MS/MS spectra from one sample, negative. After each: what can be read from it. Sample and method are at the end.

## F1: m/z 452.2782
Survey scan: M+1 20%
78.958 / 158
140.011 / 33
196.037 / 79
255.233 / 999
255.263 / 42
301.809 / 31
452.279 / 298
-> [M-H]- of LPE 16:0, C21H44NO7P (rule-based lipid annotation). Retention time: 98 s. CE 40.

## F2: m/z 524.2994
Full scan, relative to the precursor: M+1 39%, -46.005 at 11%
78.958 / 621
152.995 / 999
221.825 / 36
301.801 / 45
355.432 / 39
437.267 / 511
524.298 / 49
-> Ion formula C24H47NO9P-; adduct and structure open. Likely class: Glycerophospholipids. Confidence 1.00. Retention time: 98 s. CE 40.

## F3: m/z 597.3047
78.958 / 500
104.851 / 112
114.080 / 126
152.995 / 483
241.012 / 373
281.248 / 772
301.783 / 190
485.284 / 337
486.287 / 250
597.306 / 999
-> Fragments: 281.248 C18H33O2-, 241.012 C6H10O8P-, 152.995 C3H6O5P-, 78.958 O3P-. Fragments are those of a lysophosphatidylinositol. Mass fits LPI 18:1, C27H51O12P, as [M-H]-. Retention time: 70 s. CE 40.

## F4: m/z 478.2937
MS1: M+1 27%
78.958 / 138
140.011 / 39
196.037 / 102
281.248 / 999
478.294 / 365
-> [M-H]- of LPE 18:1, C23H46NO7P (rule-based lipid annotation). Retention time: 112 s. CE 40.

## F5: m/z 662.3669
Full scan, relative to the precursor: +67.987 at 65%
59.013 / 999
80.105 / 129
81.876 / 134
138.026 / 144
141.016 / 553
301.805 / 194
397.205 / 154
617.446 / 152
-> Not annotated. Retention time: 99 s. CE 40.

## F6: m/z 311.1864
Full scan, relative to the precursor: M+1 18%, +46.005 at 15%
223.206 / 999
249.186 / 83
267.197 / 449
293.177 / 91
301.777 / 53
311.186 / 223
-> C17H27O5-; most likely C17H28O5 as [M-H]-. No structure assigned. Confidence 0.90. Retention time: 32 s. CE 40.
Ranked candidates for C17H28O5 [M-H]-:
COC(C)(C)CCCC(C)CC=C(C(=O)O)C(C)=CC(=O)O (26%)
11-(2-hydroxy-3,4-dimethyl-5-oxofuran-2-yl)undecanoic acid, CC1=C(C)C(O)(CCCCCCCCCCC(=O)O)OC1=O (5%)
other (69%)

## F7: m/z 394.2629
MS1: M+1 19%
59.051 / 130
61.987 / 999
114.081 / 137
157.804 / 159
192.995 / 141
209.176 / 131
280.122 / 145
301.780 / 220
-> No confident match or formula. Retention time: 113 s. CE 40.

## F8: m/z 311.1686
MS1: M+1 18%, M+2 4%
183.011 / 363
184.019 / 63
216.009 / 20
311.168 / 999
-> C17H27O3S-; most likely C17H28O3S as [M-H]-. No structure assigned. Likely class: Benzene and substituted derivatives. Confidence 0.99. Retention time: 51 s. CE 40.
Ranked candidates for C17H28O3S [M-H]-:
4-undecan-3-ylbenzenesulfonic acid, CCCCCCCCC(CC)c1ccc(S(=O)(=O)O)cc1 (13%)
4-undecan-6-ylbenzenesulfonic acid, CCCCCC(CCCCC)c1ccc(S(=O)(=O)O)cc1 (11%)
C11-LAS, CCCCCCC(CCCC)c1ccc(S(=O)(=O)O)cc1 (7%)
4-undecan-2-ylbenzenesulfonic acid, CCCCCCCCCC(C)c1ccc(S(=O)(=O)O)cc1 (7%)
other (62%)

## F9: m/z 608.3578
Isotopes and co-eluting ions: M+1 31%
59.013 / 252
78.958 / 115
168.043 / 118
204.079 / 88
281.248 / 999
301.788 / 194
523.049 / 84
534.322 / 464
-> Assigned ions: 281.248 C18H33O2-, 204.079 C8H15NO3P-, 168.043 C4H11NO4P-. Ion formula C29H55NO10P-; adduct and structure open. Likely class: Glycerophospholipids. Confidence 0.99. Retention time: 112 s. CE 40.

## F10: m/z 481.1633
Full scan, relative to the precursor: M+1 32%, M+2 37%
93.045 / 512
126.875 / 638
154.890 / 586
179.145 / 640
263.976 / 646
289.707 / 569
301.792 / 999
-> Unassigned. Retention time: 42 s. CE 40.

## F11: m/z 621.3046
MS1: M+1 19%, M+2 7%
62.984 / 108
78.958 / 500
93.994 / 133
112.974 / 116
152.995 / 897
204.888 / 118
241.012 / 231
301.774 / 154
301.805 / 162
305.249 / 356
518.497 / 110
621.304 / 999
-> Fragments are those of a lysophosphatidylinositol. Mass fits LPI 20:3, C29H51O12P, as [M-H]-. Double-bond position and branching are not determined. Retention time: 61 s. CE 40.

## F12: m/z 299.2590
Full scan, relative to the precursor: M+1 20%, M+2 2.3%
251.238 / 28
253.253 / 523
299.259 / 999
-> Fragment formulas: 253.253 C17H33O-, 251.238 C17H31O-. Ion formula C18H35O3-; adduct and structure open. Likely class: Fatty Acyls. Confidence 1.00. Retention time: 99 s. CE 40.

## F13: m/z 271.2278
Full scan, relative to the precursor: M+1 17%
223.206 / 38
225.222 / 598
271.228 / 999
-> Ion formula C16H31O3-; adduct and structure open. Likely class: Fatty Acyls. Confidence 1.00. Retention time: 65 s. CE 40.

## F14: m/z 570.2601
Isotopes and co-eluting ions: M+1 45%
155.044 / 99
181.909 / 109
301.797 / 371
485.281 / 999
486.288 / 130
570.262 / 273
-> No annotation. Retention time: 71 s. CE 40.

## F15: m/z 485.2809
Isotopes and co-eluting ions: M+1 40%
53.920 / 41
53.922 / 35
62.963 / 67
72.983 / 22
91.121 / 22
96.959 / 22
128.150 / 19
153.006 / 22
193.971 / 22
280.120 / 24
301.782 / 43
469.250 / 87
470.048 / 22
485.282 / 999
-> No confident match or formula. Retention time: 65 s. CE 40.

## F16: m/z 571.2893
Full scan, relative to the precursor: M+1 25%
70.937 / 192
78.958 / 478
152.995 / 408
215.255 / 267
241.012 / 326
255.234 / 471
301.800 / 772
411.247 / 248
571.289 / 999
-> lysophosphatidylinositol; LPI 16:0; C25H49O12P; [M-H]-. Branching and the place of the chain on the backbone are not determined. Retention time: 63 s. CE 40.

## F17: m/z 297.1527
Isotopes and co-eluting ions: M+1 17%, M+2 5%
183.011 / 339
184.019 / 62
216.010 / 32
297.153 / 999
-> C16H25O3S-; most likely C16H26O3S as [M-H]-. No structure assigned. Likely class: Benzene and substituted derivatives. Confidence 0.98. Retention time: 43 s. CE 40.
Ranked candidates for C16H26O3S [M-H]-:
4-decan-3-ylbenzenesulfonic acid, CCCCCCCC(CC)c1ccc(S(=O)(=O)O)cc1 (19%)
4-decan-2-ylbenzenesulfonic acid, CCCCCCCCC(C)c1ccc(S(=O)(=O)O)cc1 (7%)
4-decylbenzenesulfonic acid, CCCCCCCCCCc1ccc(S(=O)(=O)O)cc1 (5%)
4-decan-5-ylbenzenesulfonic acid, CCCCCC(CCCC)c1ccc(S(=O)(=O)O)cc1 (4%)
C10-LAS, CCCCCCC(CCC)c1ccc(S(=O)(=O)O)cc1 (4%)
other (61%)

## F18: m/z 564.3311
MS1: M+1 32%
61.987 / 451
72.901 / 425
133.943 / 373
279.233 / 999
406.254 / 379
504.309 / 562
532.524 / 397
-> lysophosphatidylcholine; LPC 18:2; C26H50NO7P; [M+HCOO]-. Retention time: 82 s. CE 40.

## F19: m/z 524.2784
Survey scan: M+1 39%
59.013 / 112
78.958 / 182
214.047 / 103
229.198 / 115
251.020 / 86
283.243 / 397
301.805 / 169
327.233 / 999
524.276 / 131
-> Level 3: LPE 22:6 | C27H44NO7P | [M-H]-. Retention time: 70 s. CE 40.

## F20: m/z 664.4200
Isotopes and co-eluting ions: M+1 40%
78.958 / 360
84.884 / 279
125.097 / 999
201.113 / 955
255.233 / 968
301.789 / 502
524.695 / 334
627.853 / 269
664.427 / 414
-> C33H63NO10P-; most likely C33H64NO10P as [M-H]-. No structure assigned. Likely class: Glycerophospholipids. Confidence 0.97. Retention time: 101 s. CE 40.

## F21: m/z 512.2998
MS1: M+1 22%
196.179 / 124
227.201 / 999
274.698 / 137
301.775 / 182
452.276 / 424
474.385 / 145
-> LPC 14:0, C22H46NO7P, [M+HCOO]-; lysophosphatidylcholine by its class-specific fragments. Retention time: 57 s. CE 40.

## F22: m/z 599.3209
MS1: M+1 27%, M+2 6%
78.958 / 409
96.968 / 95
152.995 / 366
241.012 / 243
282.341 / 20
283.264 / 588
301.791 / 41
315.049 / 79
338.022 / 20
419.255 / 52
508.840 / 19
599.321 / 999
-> Level 3: LPI 18:0 | C27H53O12P | [M-H]-. Retention time: 102 s. CE 40.

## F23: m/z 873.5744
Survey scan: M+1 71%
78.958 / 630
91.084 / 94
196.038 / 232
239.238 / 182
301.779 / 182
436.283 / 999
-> Ion formula C42H87N2O12P2-; adduct and structure open. Likely class: Glycerophospholipids. Confidence 0.98. Retention time: 116 s. CE 40.

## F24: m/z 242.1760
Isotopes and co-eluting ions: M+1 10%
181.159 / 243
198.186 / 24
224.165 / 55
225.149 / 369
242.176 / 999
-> Fragment formulas: 225.149 C13H21O3-, 224.165 C13H22NO2-, 198.186 C12H24NO-, 181.159 C12H21O-. C13H24NO3-; most likely C13H25NO3 as [M-H]-. No structure assigned. Likely class: Fatty Acyls. Confidence 1.00. Retention time: 27 s. CE 40.
Ranked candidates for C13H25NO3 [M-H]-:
13-amino-13-oxotridecanoic acid, NC(=O)CCCCCCCCCCCC(=O)O (in silico) (17%)
other (83%)

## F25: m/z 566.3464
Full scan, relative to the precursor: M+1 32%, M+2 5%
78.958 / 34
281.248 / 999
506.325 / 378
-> LPC 18:1, C26H52NO7P, [M+HCOO]-; lysophosphatidylcholine by its class-specific fragments. Double-bond position and branching are not determined. Retention time: 101 s. CE 40.

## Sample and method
Sample origin: Homo sapiens; Rickettsia parkeri
Mass spectrometer: Thermo Q Exactive HF hybrid Orbitrap
Study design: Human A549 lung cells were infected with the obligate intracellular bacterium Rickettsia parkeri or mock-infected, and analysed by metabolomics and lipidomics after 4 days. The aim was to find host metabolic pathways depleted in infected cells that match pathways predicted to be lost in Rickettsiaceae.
Time: 4 days
Strain: A549
Treatment: Rickettsia parkeri infection
Material: A549 cells
Title: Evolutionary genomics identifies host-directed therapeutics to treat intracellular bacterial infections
